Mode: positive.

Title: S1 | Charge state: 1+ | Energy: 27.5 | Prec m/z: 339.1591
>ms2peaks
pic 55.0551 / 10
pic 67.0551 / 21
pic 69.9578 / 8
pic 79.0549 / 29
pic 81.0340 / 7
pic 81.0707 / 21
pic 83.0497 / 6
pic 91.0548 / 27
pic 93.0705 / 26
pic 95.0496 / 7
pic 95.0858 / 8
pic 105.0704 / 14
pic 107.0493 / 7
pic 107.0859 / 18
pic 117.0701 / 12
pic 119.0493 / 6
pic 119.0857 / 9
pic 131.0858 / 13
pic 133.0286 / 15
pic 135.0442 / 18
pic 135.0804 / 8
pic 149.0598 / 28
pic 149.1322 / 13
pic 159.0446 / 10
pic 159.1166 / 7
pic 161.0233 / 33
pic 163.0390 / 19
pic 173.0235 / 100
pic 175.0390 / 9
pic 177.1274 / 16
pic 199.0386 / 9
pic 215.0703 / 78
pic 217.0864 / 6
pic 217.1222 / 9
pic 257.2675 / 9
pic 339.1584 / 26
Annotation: Assigned ions: 215.0703 C13H11O3+, 161.0233 C9H5O3+. Composition C21H23O4+; not identified further. (p = 0.96).

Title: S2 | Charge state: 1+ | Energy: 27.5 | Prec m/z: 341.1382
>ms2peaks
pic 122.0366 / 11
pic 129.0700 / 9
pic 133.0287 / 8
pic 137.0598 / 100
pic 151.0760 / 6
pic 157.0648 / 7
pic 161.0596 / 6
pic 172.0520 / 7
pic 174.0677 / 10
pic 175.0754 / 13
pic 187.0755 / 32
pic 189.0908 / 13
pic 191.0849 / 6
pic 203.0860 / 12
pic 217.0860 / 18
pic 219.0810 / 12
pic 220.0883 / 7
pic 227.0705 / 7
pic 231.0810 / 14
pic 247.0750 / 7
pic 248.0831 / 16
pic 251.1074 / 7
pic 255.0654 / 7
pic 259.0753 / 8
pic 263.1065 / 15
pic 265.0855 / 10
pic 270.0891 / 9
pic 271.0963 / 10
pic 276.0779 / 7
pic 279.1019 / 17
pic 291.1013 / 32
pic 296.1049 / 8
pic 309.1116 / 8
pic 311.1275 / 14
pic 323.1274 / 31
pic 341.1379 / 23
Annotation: Main product ions: 291.1013 C19H15O3+, 217.0860 C13H13O3+, 187.0755 C12H11O2+, 137.0598 C8H9O2+. Composition C20H21O5+; not identified further. (p = 1.00).

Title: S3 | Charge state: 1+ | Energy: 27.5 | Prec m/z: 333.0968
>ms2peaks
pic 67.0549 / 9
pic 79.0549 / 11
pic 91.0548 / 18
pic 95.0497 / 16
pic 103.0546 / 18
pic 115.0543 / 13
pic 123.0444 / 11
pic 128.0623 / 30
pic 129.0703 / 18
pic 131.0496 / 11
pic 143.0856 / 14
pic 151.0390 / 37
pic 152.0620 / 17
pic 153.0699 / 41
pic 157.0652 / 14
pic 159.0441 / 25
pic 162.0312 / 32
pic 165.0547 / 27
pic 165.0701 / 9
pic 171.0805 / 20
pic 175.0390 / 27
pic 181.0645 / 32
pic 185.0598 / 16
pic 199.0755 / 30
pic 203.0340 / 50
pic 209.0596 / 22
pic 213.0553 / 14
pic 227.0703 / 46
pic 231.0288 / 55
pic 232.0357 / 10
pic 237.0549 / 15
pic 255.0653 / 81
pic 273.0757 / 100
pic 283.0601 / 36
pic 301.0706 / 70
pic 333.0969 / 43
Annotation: Fragment formulas: 301.0706 C16H13O6+, 273.0757 C15H13O5+, 255.0653 C15H11O4+, 231.0288 C12H7O5+. Likely formula C17H16O7 ([M+H]+, ion C17H17O7+). (p = 0.84).
Candidates for C17H16O7 [M+H]+, with the chance of each: Spiroapplanatumine E, COC(=O)C1=CCCC(C(=O)O)C2(C1)Oc1ccc(O)cc1C2=O: 0.14; C=C(C=O)C1CCC(C(=O)OC)C12Oc1ccc(O)c(O)c1C2=O (in silico): 0.03; something else: 0.83

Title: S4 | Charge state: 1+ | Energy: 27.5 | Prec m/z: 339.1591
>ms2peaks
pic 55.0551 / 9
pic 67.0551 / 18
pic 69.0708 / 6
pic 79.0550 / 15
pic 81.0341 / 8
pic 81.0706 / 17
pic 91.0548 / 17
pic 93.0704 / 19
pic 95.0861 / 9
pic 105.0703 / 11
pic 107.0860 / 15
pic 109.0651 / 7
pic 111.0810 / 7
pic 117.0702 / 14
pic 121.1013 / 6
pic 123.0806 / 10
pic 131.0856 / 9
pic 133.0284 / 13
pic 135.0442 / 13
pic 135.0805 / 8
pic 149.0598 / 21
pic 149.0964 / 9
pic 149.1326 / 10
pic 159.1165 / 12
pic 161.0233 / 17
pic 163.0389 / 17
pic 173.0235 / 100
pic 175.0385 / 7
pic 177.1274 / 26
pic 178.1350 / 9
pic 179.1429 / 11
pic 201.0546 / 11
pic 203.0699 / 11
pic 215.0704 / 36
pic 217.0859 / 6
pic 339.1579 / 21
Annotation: Fragment formulas: 215.0704 C13H11O3+, 177.1274 C12H17O+, 149.0598 C9H9O2+, 93.0704 C7H9+, 91.0548 C7H7+, 67.0551 C5H7+. Composition C21H23O4+; not identified further. (p = 0.96).

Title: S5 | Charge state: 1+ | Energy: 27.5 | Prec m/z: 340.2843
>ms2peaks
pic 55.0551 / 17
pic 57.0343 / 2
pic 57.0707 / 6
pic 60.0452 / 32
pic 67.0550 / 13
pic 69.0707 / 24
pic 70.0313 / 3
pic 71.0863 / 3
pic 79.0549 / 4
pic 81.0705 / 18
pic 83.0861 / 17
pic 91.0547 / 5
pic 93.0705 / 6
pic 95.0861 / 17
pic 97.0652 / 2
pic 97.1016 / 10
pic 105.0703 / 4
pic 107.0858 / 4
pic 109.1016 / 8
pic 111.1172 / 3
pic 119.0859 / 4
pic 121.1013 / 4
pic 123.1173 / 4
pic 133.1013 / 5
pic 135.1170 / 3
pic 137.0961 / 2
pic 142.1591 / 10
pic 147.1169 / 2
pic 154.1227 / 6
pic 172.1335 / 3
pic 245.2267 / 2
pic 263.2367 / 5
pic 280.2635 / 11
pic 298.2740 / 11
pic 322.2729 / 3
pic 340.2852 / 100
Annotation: Fragments: 69.0707 C5H9+, 60.0452 C2H6NO+. Composition C20H38NO3+; not identified further. (p = 1.00).

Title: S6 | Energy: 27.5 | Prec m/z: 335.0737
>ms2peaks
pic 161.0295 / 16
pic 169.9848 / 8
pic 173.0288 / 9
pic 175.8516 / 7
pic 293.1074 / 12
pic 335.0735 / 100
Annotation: Not annotated.

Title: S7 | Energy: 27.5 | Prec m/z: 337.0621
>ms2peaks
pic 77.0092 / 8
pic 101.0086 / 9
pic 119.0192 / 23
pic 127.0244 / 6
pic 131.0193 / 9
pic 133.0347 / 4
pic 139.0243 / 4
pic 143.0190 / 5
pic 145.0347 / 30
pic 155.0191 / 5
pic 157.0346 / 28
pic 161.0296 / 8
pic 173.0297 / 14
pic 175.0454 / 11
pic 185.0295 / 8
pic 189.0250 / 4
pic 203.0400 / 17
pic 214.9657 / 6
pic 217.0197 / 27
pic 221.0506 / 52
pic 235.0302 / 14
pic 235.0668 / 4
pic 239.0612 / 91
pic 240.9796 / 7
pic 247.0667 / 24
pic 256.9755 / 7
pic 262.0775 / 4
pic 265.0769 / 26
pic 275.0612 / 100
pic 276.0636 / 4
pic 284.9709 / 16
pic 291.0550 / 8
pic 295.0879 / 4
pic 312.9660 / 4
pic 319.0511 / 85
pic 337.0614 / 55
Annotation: Not annotated.

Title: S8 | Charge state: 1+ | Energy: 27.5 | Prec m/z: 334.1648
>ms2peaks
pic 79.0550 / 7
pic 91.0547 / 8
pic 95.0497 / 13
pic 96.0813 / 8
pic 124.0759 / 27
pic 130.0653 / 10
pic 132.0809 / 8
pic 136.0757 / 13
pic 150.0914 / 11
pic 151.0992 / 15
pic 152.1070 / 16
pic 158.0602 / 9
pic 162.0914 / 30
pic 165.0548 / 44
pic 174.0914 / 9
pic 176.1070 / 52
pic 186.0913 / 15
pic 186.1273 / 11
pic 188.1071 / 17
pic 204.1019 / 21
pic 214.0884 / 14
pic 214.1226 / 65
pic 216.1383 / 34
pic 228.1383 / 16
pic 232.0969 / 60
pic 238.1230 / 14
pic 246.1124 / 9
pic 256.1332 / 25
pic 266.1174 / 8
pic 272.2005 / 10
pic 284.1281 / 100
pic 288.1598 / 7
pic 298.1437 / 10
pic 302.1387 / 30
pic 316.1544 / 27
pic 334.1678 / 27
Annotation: Fragment formulas: 284.1281 C17H18NO3+, 232.0969 C13H14NO3+, 216.1383 C14H18NO+, 214.1226 C14H16NO+, 176.1070 C11H14NO+, 165.0548 C9H9O3+. Likely formula C18H23NO5 ([M+H]+, ion C18H24NO5+). (p = 0.96).

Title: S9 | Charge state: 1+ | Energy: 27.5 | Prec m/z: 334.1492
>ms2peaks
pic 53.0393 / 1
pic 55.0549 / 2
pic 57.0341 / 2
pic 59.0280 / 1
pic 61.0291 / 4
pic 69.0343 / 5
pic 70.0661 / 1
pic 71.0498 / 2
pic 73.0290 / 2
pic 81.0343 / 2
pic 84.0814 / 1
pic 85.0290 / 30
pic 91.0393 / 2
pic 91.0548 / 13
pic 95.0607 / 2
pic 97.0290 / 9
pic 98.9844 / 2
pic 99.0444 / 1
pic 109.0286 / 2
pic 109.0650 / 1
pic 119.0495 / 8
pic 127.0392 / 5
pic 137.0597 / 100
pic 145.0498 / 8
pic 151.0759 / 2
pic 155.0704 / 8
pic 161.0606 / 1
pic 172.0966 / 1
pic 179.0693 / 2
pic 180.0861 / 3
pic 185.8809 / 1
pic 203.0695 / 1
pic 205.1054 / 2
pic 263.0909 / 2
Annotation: Peaks explained: 145.0498 C6H9O4+, 137.0597 C8H9O2+, 119.0495 C8H7O+, 97.0290 C5H5O2+, 91.0548 C7H7+, 85.0290 C4H5O2+. Likely formula C14H20O8 ([M+NH4]+, ion C14H24NO8+). Class: Organooxygen compounds. (p = 0.99).
Candidates for C14H20O8 [M+NH4]+, with the chance of each: 2-Hydroxy-4-(2-hydroxyethyl)phenyl-beta-D-glucopyranoside, OCCc1ccc(OC2OC(CO)C(O)C(O)C2O)c(O)c1: 0.20; Cimidahurinine, OCCc1ccc(O)c(OC2OC(CO)C(O)C(O)C2O)c1: 0.09; something else: 0.71

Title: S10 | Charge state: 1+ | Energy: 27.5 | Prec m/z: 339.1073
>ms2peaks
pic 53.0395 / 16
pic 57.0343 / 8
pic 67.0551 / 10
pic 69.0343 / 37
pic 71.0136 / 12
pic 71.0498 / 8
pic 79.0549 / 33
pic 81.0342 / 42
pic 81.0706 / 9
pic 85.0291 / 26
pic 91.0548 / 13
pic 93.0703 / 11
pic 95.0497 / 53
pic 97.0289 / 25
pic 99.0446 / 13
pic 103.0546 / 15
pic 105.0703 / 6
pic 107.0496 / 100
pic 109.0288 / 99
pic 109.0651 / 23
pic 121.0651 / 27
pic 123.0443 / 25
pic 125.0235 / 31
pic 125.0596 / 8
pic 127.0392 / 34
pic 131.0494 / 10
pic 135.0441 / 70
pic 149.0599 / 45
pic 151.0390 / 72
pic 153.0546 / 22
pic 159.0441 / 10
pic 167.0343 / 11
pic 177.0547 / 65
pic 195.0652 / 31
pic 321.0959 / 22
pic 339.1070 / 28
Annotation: Main product ions: 177.0547 C10H9O3+, 151.0390 C8H7O3+, 135.0441 C8H7O2+, 109.0288 C6H5O2+, 107.0496 C7H7O+, 95.0497 C6H7O+. Composition C16H19O8+; not identified further. (p = 0.99).

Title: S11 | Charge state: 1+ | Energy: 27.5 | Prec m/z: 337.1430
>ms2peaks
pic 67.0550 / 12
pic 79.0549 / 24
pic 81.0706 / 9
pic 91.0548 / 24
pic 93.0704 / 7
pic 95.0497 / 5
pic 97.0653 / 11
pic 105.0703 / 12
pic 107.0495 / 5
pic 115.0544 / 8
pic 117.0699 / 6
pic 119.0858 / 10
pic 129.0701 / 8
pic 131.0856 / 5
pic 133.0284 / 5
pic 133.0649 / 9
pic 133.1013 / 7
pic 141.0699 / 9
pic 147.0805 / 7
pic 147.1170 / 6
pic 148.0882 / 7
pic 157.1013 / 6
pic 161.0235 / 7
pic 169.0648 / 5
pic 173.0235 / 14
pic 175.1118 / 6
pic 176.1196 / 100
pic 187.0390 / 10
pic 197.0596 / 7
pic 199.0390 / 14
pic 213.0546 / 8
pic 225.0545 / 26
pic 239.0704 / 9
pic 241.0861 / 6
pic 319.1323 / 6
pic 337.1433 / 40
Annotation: Peaks explained: 225.0545 C14H9O3+, 91.0548 C7H7+. Formula only (level 4): ion C21H21O4+; adduct uncertain.

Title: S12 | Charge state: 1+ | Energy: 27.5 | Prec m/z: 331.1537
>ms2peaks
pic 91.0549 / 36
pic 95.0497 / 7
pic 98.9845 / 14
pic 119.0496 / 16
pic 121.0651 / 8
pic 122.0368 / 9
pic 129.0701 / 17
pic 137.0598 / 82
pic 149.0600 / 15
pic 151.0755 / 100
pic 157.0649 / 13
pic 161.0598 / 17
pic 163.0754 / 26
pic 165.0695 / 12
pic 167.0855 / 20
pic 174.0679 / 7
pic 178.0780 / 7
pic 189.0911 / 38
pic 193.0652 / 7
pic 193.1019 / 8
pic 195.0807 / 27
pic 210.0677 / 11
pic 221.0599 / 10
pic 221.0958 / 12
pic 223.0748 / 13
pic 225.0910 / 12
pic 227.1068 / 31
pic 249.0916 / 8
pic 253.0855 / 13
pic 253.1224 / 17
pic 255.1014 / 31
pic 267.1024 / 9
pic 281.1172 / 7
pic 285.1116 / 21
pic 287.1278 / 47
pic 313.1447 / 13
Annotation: Peaks explained: 287.1278 C17H19O4+, 227.1068 C15H15O2+, 189.0911 C12H13O2+, 151.0755 C9H11O2+, 137.0598 C8H9O2+, 91.0549 C7H7+. Composition C19H23O5+; not identified further. (p = 1.00).

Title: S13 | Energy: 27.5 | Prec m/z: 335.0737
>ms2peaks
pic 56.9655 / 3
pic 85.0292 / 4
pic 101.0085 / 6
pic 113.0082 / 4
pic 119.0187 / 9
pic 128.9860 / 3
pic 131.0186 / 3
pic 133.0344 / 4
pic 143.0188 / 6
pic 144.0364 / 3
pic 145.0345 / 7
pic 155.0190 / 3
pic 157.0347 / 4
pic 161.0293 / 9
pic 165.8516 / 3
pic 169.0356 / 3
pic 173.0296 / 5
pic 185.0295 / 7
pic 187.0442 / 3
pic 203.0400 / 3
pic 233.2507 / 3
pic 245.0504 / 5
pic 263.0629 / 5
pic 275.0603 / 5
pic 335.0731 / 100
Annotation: Unassigned.

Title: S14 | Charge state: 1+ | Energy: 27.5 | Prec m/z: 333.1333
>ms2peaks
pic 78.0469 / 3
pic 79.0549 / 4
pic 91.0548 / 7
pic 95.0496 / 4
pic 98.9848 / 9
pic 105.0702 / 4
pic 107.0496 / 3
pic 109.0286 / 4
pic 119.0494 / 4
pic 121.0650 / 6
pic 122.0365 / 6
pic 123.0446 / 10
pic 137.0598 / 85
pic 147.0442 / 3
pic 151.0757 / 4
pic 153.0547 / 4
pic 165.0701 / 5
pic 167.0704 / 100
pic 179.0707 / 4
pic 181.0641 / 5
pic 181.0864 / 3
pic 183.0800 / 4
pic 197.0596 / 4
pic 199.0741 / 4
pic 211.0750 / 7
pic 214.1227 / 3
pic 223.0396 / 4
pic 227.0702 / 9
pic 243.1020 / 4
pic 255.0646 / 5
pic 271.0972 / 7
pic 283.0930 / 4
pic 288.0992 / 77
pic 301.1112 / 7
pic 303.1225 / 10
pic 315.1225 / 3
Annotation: Assigned ions: 167.0704 C9H11O3+, 137.0598 C8H9O2+. Formula C18H20O6 ([M+H]+), rings plus double bonds: 9. No structure assigned.

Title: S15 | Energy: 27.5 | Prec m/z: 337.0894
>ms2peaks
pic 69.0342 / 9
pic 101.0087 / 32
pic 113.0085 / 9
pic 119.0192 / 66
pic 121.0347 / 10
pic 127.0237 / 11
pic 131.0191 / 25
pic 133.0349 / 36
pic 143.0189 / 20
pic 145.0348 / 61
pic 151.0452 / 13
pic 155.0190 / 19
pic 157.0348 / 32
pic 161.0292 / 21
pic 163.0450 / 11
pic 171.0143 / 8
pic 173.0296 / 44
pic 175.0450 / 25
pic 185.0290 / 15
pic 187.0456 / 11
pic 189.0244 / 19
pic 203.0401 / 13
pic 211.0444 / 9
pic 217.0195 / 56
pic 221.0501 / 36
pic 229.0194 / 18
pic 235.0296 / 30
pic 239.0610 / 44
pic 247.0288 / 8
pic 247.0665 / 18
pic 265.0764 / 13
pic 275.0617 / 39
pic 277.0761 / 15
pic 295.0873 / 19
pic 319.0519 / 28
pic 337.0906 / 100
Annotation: No annotation.

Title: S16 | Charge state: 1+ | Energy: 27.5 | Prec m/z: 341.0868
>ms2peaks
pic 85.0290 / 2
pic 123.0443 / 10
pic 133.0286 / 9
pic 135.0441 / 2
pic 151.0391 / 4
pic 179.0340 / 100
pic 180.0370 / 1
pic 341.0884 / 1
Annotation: Fragment formulas: 179.0340 C9H7O4+, 151.0391 C8H7O3+, 135.0441 C8H7O2+, 133.0286 C8H5O2+, 123.0443 C7H7O2+, 85.0290 C4H5O2+. [M+H]+ of Esculin (C15H16O9); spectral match. C1(CO)OC(Oc2cc3ccc(=O)oc3cc2O)C(O)C(O)C1O Could also be Cichoriin (O=c1ccc2cc(O)c(OC3OC(CO)C(O)C(O)C3O)cc2o1). Class: Phenylpropanoids and polyketides / Coumarins and derivatives.

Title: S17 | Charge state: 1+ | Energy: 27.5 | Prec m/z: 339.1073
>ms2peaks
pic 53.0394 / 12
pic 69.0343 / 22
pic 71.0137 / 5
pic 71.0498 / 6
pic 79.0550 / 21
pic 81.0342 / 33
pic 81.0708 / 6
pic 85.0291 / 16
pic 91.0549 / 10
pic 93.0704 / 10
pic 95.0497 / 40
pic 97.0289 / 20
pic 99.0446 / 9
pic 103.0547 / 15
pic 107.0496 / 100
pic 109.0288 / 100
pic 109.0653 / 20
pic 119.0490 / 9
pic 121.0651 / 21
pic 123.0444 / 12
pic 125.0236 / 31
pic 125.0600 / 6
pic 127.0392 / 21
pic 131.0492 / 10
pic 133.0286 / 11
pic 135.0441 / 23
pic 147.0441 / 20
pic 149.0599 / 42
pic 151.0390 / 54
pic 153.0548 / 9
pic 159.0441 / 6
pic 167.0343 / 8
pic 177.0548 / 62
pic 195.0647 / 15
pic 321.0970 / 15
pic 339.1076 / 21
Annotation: Fragment formulas: 177.0548 C10H9O3+, 151.0390 C8H7O3+, 149.0599 C9H9O2+, 109.0288 C6H5O2+, 107.0496 C7H7O+, 95.0497 C6H7O+. Composition C16H19O8+; not identified further. (p = 0.98).

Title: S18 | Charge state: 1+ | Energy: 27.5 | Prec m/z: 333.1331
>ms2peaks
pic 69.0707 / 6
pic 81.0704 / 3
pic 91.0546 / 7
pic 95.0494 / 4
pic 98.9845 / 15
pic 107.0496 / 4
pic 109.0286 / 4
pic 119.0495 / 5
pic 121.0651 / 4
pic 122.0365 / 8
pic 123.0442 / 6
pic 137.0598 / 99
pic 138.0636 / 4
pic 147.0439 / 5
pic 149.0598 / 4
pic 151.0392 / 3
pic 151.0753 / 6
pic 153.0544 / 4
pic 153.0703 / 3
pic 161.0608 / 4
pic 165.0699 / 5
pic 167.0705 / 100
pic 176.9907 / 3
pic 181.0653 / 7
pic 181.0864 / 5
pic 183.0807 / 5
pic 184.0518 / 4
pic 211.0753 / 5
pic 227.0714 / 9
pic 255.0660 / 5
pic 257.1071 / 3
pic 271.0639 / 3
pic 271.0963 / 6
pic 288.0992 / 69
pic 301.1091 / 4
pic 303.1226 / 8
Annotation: Peaks explained: 227.0714 C14H11O3+, 167.0705 C9H11O3+, 137.0598 C8H9O2+. Precursor ion composition C18H21O6+; no structure assigned.

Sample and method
Organism listed for the study: Lonicera japonica
Instrument: Q Exactive
Data set: Reference metabolome of Lonicera japonica, several tissues, redundant spectra removed
